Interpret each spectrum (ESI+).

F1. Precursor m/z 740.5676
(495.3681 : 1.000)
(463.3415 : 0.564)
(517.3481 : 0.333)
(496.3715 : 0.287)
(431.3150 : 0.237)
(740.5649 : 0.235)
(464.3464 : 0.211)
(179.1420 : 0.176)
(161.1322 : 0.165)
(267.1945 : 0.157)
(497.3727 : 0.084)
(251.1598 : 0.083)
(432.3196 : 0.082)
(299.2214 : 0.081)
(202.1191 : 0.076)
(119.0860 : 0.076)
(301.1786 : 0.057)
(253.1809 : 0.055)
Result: C42H78NO9+; most likely C42H74O9 as [M+NH4]+. No structure assigned. Class: Glycerolipids. This ion alone may not settle the call. RT = 11.5 min.
Assigned peaks: 119.0860 C9H11+; 161.1322 C12H17+; 179.1420 C12H19O+; 253.1809 C15H25O3+; 267.1945 C16H27O3+; 299.2214 C17H31O4+; 301.1786 C19H25O3+; 463.3415 C28H47O5+; 495.3681 C29H51O6+; 740.5649 C42H78NO9+ precursor

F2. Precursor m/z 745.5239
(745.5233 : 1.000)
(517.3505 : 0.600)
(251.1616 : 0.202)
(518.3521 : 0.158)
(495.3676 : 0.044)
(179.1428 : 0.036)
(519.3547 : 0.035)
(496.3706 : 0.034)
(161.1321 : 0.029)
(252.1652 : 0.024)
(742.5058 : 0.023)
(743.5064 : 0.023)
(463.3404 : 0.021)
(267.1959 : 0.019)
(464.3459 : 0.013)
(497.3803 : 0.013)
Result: C42H74NaO9+; most likely C42H74O9 as [M+Na]+. No structure assigned. RT = 11.5 min.
Assigned peaks: 161.1321 C12H17+; 179.1428 C12H19O+; 251.1616 C13H24NaO3+; 745.5233 C42H74NaO9+ precursor

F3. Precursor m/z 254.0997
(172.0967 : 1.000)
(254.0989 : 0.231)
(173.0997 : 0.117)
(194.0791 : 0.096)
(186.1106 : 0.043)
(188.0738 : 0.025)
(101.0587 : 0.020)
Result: C10H17NNaO5+; most likely C10H17NO5 as [M+Na]+. No structure assigned. Class: Carboxylic acids and derivatives. RT = 11.8 min.
Assigned peaks: 172.0967 C8H14NO3+ loss of C2H3NaO2; 194.0791 C8H13NNaO3+ loss of C2H4O2; 254.0989 C10H17NNaO5+ precursor
Ranked candidates for C10H17NO5 [M+Na]+: 2-[acetyl(2-acetyloxyethyl)amino]ethyl acetate, CC(=O)OCCN(CCOC(C)=O)C(C)=O, p=0.42; (2-acetamido-3-acetyloxybutyl) acetate, CC(=O)NC(COC(C)=O)C(C)OC(C)=O, p=0.04; CC(=O)OCC(COC(C)=O)N(C)C(C)=O (in silico), p=0.03; not listed, p=0.51

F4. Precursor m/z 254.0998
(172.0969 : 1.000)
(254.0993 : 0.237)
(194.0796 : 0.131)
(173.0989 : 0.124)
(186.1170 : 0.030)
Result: C10H17NNaO5+; most likely C10H17NO5 as [M+Na]+. No structure assigned. Class: Carboxylic acids and derivatives. RT = 11.8 min.
Assigned peaks: 172.0969 C8H14NO3+ loss of C2H3NaO2; 194.0796 C8H13NNaO3+ loss of C2H4O2; 254.0993 C10H17NNaO5+ precursor
Ranked candidates for C10H17NO5 [M+Na]+: 2-[acetyl(2-acetyloxyethyl)amino]ethyl acetate, CC(=O)OCCN(CCOC(C)=O)C(C)=O, p=0.42; (2-acetamido-3-acetyloxybutyl) acetate, CC(=O)NC(COC(C)=O)C(C)OC(C)=O, p=0.04; CC(=O)OCC(COC(C)=O)N(C)C(C)=O (in silico), p=0.03; not listed, p=0.51

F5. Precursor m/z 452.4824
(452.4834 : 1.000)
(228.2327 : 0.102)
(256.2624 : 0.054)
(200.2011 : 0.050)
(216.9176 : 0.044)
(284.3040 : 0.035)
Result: C30H62NO+; most likely C30H61NO as [M+H]+. No structure assigned. RT = 12.2 min.
Assigned peaks: 200.2011 C12H26NO+; 228.2327 C14H30NO+; 256.2624 C16H34NO+ loss of C14H28; 452.4834 C30H62NO+ precursor
Ranked candidates for C30H61NO [M+H]+: N-octadecyldodecanamide, CCCCCCCCCCCCCCCCCCNC(=O)CCCCCCCCCCC, p=0.44; N-hexadecyltetradecanamide, CCCCCCCCCCCCCCCCNC(=O)CCCCCCCCCCCCC, p=0.11; N-tetradecylhexadecanamide, CCCCCCCCCCCCCCCC(=O)NCCCCCCCCCCCCCC, p=0.06; 2-decyl-3-methylnonadecanamide, CCCCCCCCCCCCCCCCC(C)C(CCCCCCCCCC)C(N)=O, p=0.03; not listed, p=0.36

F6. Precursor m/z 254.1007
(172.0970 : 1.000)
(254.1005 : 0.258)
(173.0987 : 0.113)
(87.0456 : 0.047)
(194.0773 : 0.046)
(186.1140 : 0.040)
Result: C10H17NNaO5+; most likely C10H17NO5 as [M+Na]+. No structure assigned. Class: Carboxylic acids and derivatives. RT = 12.3 min.
Assigned peaks: 172.0970 C8H14NO3+ loss of C2H3NaO2; 194.0773 C8H13NNaO3+ loss of C2H4O2; 254.1005 C10H17NNaO5+ precursor
Ranked candidates for C10H17NO5 [M+Na]+: 2-[acetyl(2-acetyloxyethyl)amino]ethyl acetate, CC(=O)OCCN(CCOC(C)=O)C(C)=O, p=0.42; (2-acetamido-3-acetyloxybutyl) acetate, CC(=O)NC(COC(C)=O)C(C)OC(C)=O, p=0.04; CC(=O)OCC(COC(C)=O)N(C)C(C)=O (in silico), p=0.03; not listed, p=0.51

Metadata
Source: Cyanobacteria
Acquired on: maXis
Dataset: Cyanobacteria Plate 32 33 34
